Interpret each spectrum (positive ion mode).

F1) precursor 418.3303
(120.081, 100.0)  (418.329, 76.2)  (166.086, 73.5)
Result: Neutral formula C26H43NO3 ([M+H]+); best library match Phe-C17:0, SMILES CCCCCCCCCCCCCCCCC(=O)NC(Cc1ccccc1)C(=O)O. Branching and double-bond position are not determined by this spectrum. Retention time: 6.8 min.

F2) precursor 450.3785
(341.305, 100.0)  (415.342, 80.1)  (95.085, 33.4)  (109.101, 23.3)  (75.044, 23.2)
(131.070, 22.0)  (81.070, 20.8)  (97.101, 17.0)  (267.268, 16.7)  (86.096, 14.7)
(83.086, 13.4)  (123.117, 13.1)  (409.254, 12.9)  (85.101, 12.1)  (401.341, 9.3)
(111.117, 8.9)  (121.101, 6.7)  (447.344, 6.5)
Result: Ion C24H52NO6+, likely [M+NH4]+ of C24H48O6; structure open. Retention time: 6.6 min.
Chance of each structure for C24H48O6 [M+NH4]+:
49% 3-(2,3-Dihydroxypropoxy)-2-hydroxypropyl stearate, CCCCCCCCCCCCCCCCCC(=O)OCC(O)COCC(O)CO
9% CCCCCCCCCCCCCCCCCC(=O)OC(CO)COCC(O)CO
7% CC(C)CCCCCCCCCCCCCCC(=O)OCC(O)COCC(O)CO
4% [2-(2,3-dihydroxypropoxy)-3-hydroxypropyl] octadecanoate, CCCCCCCCCCCCCCCCCC(=O)OCC(CO)OCC(O)CO
31% something else

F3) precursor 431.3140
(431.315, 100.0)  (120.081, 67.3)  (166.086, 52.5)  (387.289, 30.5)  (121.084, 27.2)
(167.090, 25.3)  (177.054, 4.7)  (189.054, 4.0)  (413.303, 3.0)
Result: No confident match or formula. Retention time: 6.7 min.

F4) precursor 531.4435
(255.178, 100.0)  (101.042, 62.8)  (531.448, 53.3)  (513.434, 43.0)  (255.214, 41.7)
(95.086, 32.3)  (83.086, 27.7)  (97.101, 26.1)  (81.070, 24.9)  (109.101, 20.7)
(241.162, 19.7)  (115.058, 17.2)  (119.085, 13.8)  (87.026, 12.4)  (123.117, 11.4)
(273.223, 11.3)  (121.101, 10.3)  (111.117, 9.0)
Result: Unknown. Retention time: 6.6 min.

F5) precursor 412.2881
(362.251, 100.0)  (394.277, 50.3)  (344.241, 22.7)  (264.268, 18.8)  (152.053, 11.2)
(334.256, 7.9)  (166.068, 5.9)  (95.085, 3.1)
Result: Ion C23H42NO3S+, likely [M+H]+ of C23H41NO3S; structure open. Class: Azoles. Retention time: 6.6 min.

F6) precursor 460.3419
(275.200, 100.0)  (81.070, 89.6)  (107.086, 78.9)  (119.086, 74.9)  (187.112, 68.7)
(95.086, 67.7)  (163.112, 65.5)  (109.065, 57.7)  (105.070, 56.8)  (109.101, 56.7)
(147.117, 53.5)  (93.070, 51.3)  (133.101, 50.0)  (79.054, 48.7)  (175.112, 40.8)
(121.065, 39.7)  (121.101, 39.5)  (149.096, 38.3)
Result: Ion formula probably C28H46NO4+. Retention time: 6.5 min.

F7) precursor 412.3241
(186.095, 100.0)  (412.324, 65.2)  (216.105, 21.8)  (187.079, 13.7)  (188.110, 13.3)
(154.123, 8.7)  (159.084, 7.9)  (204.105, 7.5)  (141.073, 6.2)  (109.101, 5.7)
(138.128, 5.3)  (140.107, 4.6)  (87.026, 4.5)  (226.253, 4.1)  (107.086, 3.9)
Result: Best formula C24H45NO2S as [M+H]+; not identified further. Retention time: 6.8 min.

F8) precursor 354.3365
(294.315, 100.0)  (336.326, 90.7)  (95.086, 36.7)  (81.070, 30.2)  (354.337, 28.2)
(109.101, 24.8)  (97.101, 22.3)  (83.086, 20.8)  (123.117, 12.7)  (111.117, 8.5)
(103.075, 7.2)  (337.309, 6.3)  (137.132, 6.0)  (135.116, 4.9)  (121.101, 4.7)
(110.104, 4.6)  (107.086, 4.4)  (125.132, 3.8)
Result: Ion C22H44NO2+, likely [M+H]+ of C22H43NO2; structure open. Retention time: 6.6 min.

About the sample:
Species: Homo sapiens
MS platform: Q Exactive
Preparation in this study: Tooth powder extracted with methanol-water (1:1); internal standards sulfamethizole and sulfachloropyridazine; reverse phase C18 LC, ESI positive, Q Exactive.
Extract: methanol-water (1:1)
Material: tooth powder
Clinical group: no disease reported
Method: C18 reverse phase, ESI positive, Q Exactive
Data set: phase2 1000 teeth
